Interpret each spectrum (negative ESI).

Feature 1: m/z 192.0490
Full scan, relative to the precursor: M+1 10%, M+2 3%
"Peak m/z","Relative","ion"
"71.9909","5","C2H2NS- loss of C8H8O"
"74.0066","100","C2H4NS- loss of C8H6O"
"117.0347","1",""
"150.0232","1",""
"192.0489","2","precursor"
Interpretation: C10H10NOS-; most likely C10H11NOS as [M-H]-. No structure assigned. Confidence 0.97. Observed at 314 s.
Possible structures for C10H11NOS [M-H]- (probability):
- N-ethanethioyl-2-phenylacetamide, CC(=S)NC(=O)Cc1ccccc1 0.20
- O=C(Cc1ccccc1)NC=CS (in silico) 0.10
- none of these 0.70

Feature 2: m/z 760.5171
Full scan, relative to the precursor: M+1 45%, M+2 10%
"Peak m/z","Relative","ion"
"78.9587","53","O3P-"
"96.9696","9","H2O4P-"
"134.9853","2",""
"152.9959","100","C3H6O5P-"
"171.0065","2",""
"253.2173","34","C16H29O2-"
"255.2329","81","C16H31O2-"
"281.2486","39","C18H33O2-"
"282.2520","2",""
"283.2642","100","C18H35O2-"
"391.2256","3",""
"409.2361","3",""
"417.2411","1",""
"419.2572","4",""
"437.2676","3",""
Interpretation: C40H75NO10P-; most likely C40H76NO10P as [M-H]-. No structure assigned. Likely class: Glycerophospholipids. Confidence 0.97. Observed at 320 s.

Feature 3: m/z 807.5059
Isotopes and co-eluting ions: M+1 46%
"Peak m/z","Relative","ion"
"78.9587","34","O3P-"
"96.9696","9","H2O4P-"
"134.9854","1",""
"152.9960","43","C3H6O5P-"
"223.0014","18","C6H8O7P-"
"225.1862","13","C14H25O2-"
"227.2018","22","C14H27O2-"
"241.0120","77","C6H10O8P-"
"253.2173","97","C16H29O2-"
"254.2209","1",""
"255.2330","100","C16H31O2-"
"256.2361","5",""
"259.0224","8","C6H12O9P-"
"281.2487","29","C18H33O2-"
"282.2520","1",""
"283.2645","11","C18H35O2-"
"297.0382","10","C9H14O9P-"
"315.0490","5","C9H16O10P-"
"391.2259","7","C19H36O6P-"
"551.2609","2",""
"553.2779","5","C25H46O11P-"
"571.2887","2",""
"807.5060","3","precursor"
Interpretation: Level 3: PI 16:0_16:1 | C41H77O13P | [M-H]-. Double-bond positions are not determined. Observed at 321 s.

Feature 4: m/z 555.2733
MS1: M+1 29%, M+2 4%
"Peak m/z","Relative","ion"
"59.0133","34","C2H3O2-"
"71.0135","2",""
"78.9587","22","O3P-"
"83.0499","1",""
"93.0708","2",""
"107.0866","2",""
"109.1024","1",""
"121.1023","7","C9H13-"
"133.1026","3",""
"135.1180","5","C10H15-"
"147.1182","2",""
"149.1338","2",""
"152.9959","100","C3H6O5P-"
"161.1340","1",""
"171.0065","14","C3H8O6P-"
"175.1498","2",""
"177.1649","3",""
"227.0330","11","C6H12O7P-"
"229.1963","18","C17H25-"
"245.0431","19","C6H14O8P-"
"249.1848","2",""
"255.2100","1",""
"260.0844","2",""
"274.0568","2",""
"283.2432","64","C21H31-"
"310.7777","1",""
"327.2333","64","C22H31O2-"
"550.0975","2",""
Interpretation: Lipid: LPG 22:6 (C28H45O9P, [M-H]-). Observed at 316 s.

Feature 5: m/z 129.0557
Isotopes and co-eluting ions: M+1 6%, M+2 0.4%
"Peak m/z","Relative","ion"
"84.9429","1",""
"85.0293","7","C4H5O2- loss of C2H4O"
"85.0656","3","C5H9O- loss of CO2"
"101.0607","1","C5H9O2- loss of CO"
"111.0452","1","C6H7O2- loss of H2O"
"129.0559","100","precursor"
Interpretation: The ion is C6H9O3-. Confidence 1.00. Observed at 311 s.

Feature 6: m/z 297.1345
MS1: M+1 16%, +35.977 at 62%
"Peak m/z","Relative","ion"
"55.0183","3",""
"57.0340","4","C3H5O-"
"59.0133","69","C2H3O2-"
"69.0341","7","C4H5O-"
"71.0135","63","C3H3O2-"
"73.0291","74","C3H5O2-"
"78.9588","2",""
"85.0293","48","C4H5O2-"
"88.1032","1",""
"89.0243","9","C3H5O3-"
"97.0295","24","C5H5O2-"
"101.0244","100","C4H5O3- loss of C11H16O3"
"103.0400","7","C4H7O3- loss of C11H14O3"
"113.0245","13","C5H5O3- loss of C10H16O3"
"115.0401","9","C5H7O3- loss of C10H14O3"
"127.0402","3",""
"131.0351","7","C5H7O4- loss of C10H14O2"
"142.8255","1",""
"150.0323","2",""
"161.0458","3",""
"163.0613","66","C6H11O5- loss of C9H10O"
"192.0230","1",""
"251.2382","24",""
"253.2541","2",""
"258.2917","1",""
"276.8228","2",""
"285.1631","2",""
"287.1054","1",""
Interpretation: C15H21O6-; most likely C15H22O6 as [M-H]-. No structure assigned. Confidence 0.99. Observed at 318 s.

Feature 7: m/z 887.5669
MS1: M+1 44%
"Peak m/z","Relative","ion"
"78.9587","38","O3P-"
"96.9696","11","H2O4P-"
"134.9854","2",""
"152.9960","42","C3H6O5P-"
"153.9995","2",""
"223.0014","19","C6H8O7P-"
"241.0120","87","C6H10O8P-"
"242.0154","6",""
"243.0161","4",""
"259.0223","10","C6H12O9P-"
"259.2427","2",""
"260.2470","1",""
"281.2487","22","C18H33O2-"
"282.2521","3",""
"283.2643","100","C18H35O2-"
"284.2678","18",""
"285.2709","7",""
"297.0383","9","C9H14O9P-"
"303.2330","13","C20H31O2-"
"304.2365","11",""
"305.2490","79","C20H33O2-"
"306.2524","3",""
"307.2649","17","C20H35O2-"
"315.0487","6","C9H16O10P-"
"419.2569","4","C21H40O6P-"
"581.3099","4","C27H50O11P-"
"599.3204","2",""
"887.5686","2","precursor"
Interpretation: Level 3: PI 18:0_20:3 | C47H85O13P | [M-H]-. Observed at 316 s.

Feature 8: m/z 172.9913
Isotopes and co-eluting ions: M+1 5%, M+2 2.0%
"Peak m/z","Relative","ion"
"79.9570","5",""
"93.0345","1","C6H5O- loss of SO3"
"109.0295","2","C6H5O2- loss of O2S"
"127.1129","1",""
"172.9915","100","precursor"
Interpretation: C6H5O4S-; most likely C6H6O4S as [M-H]-. No structure assigned. Likely class: Benzene and substituted derivatives. Confidence 1.00. Observed at 312 s.
Possible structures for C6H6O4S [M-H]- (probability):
- Phenolsulfonic acid, O=S(=O)(O)c1ccc(O)cc1 0.26
- O-phenolsulfonic acid, O=S(=O)(O)c1ccccc1O 0.23
- m-Phenolsulfonic acid, O=S(=O)(O)c1cccc(O)c1 0.10
- none of these 0.41

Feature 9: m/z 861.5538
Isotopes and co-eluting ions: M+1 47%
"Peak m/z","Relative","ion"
"78.9587","14","O3P-"
"96.9696","4","H2O4P-"
"152.9959","17","C3H6O5P-"
"223.0014","8","C6H8O7P-"
"241.0120","35","C6H10O8P-"
"255.2329","2",""
"259.0224","4",""
"279.2331","6","C18H31O2-"
"281.2486","100","C18H33O2-"
"283.2643","5","C18H35O2-"
"297.0381","4",""
"307.2647","1",""
"315.0488","2",""
"417.2413","3",""
"579.2947","3",""
"861.5544","1","precursor"
Interpretation: Lipid: PI 18:1_18:1 (C45H83O13P, [M-H]-). Double-bond positions are not determined. Observed at 316 s.

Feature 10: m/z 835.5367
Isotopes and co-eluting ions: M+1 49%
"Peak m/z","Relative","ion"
"78.9588","30","O3P-"
"96.9696","8","H2O4P-"
"134.9854","1",""
"152.9960","38","C3H6O5P-"
"153.9993","1",""
"223.0014","15","C6H8O7P-"
"241.0120","64","C6H10O8P-"
"242.0156","1",""
"253.2174","11","C16H29O2-"
"254.2208","3",""
"255.2330","89","C16H31O2-"
"256.2364","1",""
"259.0224","6","C6H12O9P-"
"281.2487","100","C18H33O2-"
"282.2520","4",""
"283.2646","17","C18H35O2-"
"284.2677","6",""
"297.0382","7","C9H14O9P-"
"315.0488","4",""
"391.2259","5","C19H36O6P-"
"417.2413","2",""
"553.2780","4",""
"571.2896","1",""
"579.2947","2",""
"835.5369","3","precursor"
Interpretation: Lipid: PI 16:0_18:1 (C43H81O13P, [M-H]-). Observed at 318 s.

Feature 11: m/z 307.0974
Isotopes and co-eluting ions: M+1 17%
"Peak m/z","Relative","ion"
"50.9859","2",""
"52.0339","2",""
"54.9059","2",""
"55.9269","2",""
"57.0340","16","C3H5O-"
"59.0058","2",""
"68.9461","2",""
"80.0868","2",""
"86.0368","2",""
"161.0246","100","C9H5O3- loss of C10H10O"
"192.0265","2",""
"200.1534","2",""
"201.8694","2",""
"206.1393","3",""
"212.0863","2",""
"223.0770","3",""
"236.1329","3",""
"250.0636","66","C16H10O3-•"
"289.9466","3",""
"307.0975","58","precursor"
Interpretation: C19H15O4-; most likely C19H16O4 as [M-H]-. No structure assigned. Likely class: Coumarins and derivatives. Confidence 0.99. Observed at 300 s.

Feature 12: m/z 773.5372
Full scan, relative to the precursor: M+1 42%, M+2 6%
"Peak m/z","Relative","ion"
"78.9587","1",""
"152.9959","4",""
"281.2486","100","C18H33O2-"
Interpretation: C42H78O10P-; most likely C42H79O10P as [M-H]-. No structure assigned. Confidence 0.95. Observed at 315 s.

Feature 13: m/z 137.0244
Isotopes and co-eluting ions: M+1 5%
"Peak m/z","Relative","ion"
"64.9698","2",""
"79.9571","5",""
"93.0345","100","C6H5O- loss of CO2"
"137.0245","85","precursor"
Interpretation: C7H5O3-; most likely C7H6O3 as [M-H]-. No structure assigned. Confidence 0.94. Observed at 287 s.
Possible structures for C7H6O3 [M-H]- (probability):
- Salicylic acid, O=C(O)c1ccccc1O 0.14
- none of these 0.86

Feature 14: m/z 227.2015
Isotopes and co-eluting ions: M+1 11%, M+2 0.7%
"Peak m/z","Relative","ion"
"97.0658","1","C6H9O- loss of C8H18O"
"167.0713","1",""
"183.1391","1","C11H19O2- loss of C3H8"
"214.0257","1",""
"227.2018","100","precursor"
Interpretation: C14H27O2-; most likely C14H28O2 as [M-H]-. No structure assigned. Confidence 0.99. Observed at 296 s.

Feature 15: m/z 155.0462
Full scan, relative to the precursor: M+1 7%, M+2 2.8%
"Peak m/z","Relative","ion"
"68.8885","1",""
"95.0502","2",""
"96.9601","1",""
"113.0610","5",""
"128.0352","1","C5H6NO3- loss of HCN"
"137.0607","1",""
"140.0229","10","C5H4N2O3-•"
"155.0464","100","precursor"
Interpretation: C6H7N2O3-; most likely C6H8N2O3 as [M-H]-. No structure assigned. Confidence 0.95. Observed at 295 s.
Possible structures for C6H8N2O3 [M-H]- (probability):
- 6-methoxy-5-methyl-1H-pyrimidine-2,4-dione, COc1[nH]c(=O)[nH]c(=O)c1C 0.14
- none of these 0.86

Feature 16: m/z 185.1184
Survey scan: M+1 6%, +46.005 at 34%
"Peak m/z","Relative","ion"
"57.0340","6","C3H5O- loss of C7H12O2"
"59.0133","6","C2H3O2- loss of C8H14O"
"71.0498","6","C4H7O- loss of C6H10O2"
"73.0291","3","C3H5O2- loss of C7H12O"
"79.9571","5",""
"81.0707","24","C6H9- loss of C4H8O3"
"83.0500","5","C5H7O- loss of C5H10O2"
"84.0215","24",""
"85.0292","3","C4H5O2- loss of C6H12O"
"85.0657","3","C5H9O- loss of C5H8O2"
"87.0086","5","C3H3O3- loss of C7H14"
"97.0659","7","C6H9O- loss of C4H8O2"
"99.0816","3","C6H11O- loss of C4H6O2"
"101.0608","2","C5H9O2- loss of C5H8O"
"111.0089","4",""
"111.0816","2","C7H11O- loss of C3H6O2"
"113.0609","5","C6H9O2- loss of C4H8O"
"113.0721","4",""
"113.0973","14","C7H13O- loss of C3H4O2"
"115.0402","4","C5H7O3- loss of C5H10"
"123.0816","12","C8H11O- loss of C2H6O2"
"125.0972","6","C8H13O- loss of C2H4O2"
"139.1130","4","C9H15O- loss of CH2O2"
"141.0922","27","C8H13O2- loss of C2H4O"
"141.1286","14","C9H17O- loss of CO2"
"153.0559","25",""
"167.1079","6","C10H15O2- loss of H2O"
"185.1186","100","precursor"
Interpretation: The ion is C10H17O3-. Confidence 0.97. Observed at 313 s.

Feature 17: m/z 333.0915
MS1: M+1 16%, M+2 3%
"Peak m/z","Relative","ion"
"71.9910","4","C2H2NS-"
"74.0066","100","C2H4NS-"
"91.0552","4","C7H7- (piece *Cc1ccccc1)"
"117.0347","2","C8H5O- (piece *C(=O)Cc1ccccc1)"
"137.0722","3",""
"149.0357","6","C7H5N2O2- loss of C9H12O2S"
"158.0615","1","C10H8NO- loss of C6H9NO3S"
"171.0600","6","C7H11N2OS- loss of C9H6O3"
"171.0928","3",""
"192.0490","32","C10H10NOS- loss of C6H7NO3"
"211.1244","5","C14H15N2- loss of C2H2O4S"
"255.1140","42","C15H15N2O2- loss of CH2O2S"
Interpretation: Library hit: Penicillin G; C16H18N2O4S; [M-H]-; CC1(C)SC2C(NC(=O)Cc3ccccc3)C(=O)N2C1C(=O)O. Observed at 314 s.

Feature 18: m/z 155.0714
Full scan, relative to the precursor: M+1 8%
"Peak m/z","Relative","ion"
"69.0342","4","C4H5O- loss of C4H6O2"
"95.0501","37","C6H7O- loss of C2H4O2"
"96.9601","9",""
"111.0454","7","C6H7O2- loss of C2H4O"
"113.0609","100","C6H9O2- loss of C2H2O"
"137.0609","34","C8H9O2- loss of H2O"
"140.0229","7",""
"155.0715","78","precursor"
Interpretation: The ion is C8H11O3-. Confidence 1.00. Observed at 302 s.

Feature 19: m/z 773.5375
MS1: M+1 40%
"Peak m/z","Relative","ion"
"152.9958","3",""
"281.2487","100","C18H33O2-"
Interpretation: C42H78O10P-; most likely C42H79O10P as [M-H]-. No structure assigned. Likely class: Glycerophospholipids. Confidence 0.93. Observed at 450 s.

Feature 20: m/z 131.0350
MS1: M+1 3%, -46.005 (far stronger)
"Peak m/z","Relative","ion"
"59.0133","6","C2H3O2- loss of C3H4O2"
"69.0341","2",""
"73.0291","6","C3H5O2- loss of C2H2O2"
"85.0293","2",""
"85.0657","23",""
"87.0450","100","C4H7O2- loss of CO2"
"89.0242","2",""
"113.0244","7","C5H5O3- loss of H2O"
"113.0608","3",""
"131.0350","48","precursor"
Interpretation: The ion is C5H7O4-. Confidence 1.00. Observed at 328 s.

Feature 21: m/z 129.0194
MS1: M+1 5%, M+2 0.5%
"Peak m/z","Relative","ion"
"59.0133","1",""
"85.0293","100","C4H5O2- loss of CO2"
"129.0194","12","precursor"
Interpretation: C5H5O4-; most likely C5H6O4 as [M-H]-. No structure assigned. Confidence 0.99. Observed at 325 s.
Possible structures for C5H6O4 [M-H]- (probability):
- Itaconic acid, C=C(CC(=O)O)C(=O)O 0.20
- 3-hydroxy-4-oxopent-2-enoic acid, CC(=O)C(O)=CC(=O)O 0.04
- none of these 0.76

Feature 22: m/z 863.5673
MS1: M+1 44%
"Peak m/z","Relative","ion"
"78.9587","26","O3P-"
"96.9696","7","H2O4P-"
"134.9854","1",""
"152.9960","30","C3H6O5P-"
"153.9993","1",""
"155.0002","1",""
"223.0014","14","C6H8O7P-"
"224.0048","1",""
"241.0120","59","C6H10O8P-"
"242.0154","6",""
"243.0161","3",""
"255.2332","1",""
"259.0224","6","C6H12O9P-"
"279.2331","2",""
"280.2364","2",""
"281.2487","100","C18H33O2-"
"282.2520","37",""
"283.2652","55","C18H35O2-"
"284.2679","2",""
"297.0382","6","C9H14O9P-"
"309.2810","1",""
"315.0488","3",""
"417.2410","1",""
"419.2573","5","C21H40O6P-"
"579.2944","1",""
"581.3087","3",""
"599.3187","1",""
"863.5656","2","precursor"
Interpretation: PI 18:0_18:1, C45H85O13P, [M-H]-; phosphatidylinositol by its class-specific fragments. Observed at 319 s.

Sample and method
Organism or sample type: Mus musculus
Mass spectrometer: Thermo Exactive Plus Orbitrap
Study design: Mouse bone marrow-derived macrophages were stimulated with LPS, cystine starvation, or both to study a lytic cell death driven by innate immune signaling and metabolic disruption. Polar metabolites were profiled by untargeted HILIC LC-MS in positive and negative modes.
This injection: method: HILIC, negative mode; material: bone marrow-derived macrophages; treatment: medium control (no LPS, complete medium); genotype: wild type; time: 9 h
Project: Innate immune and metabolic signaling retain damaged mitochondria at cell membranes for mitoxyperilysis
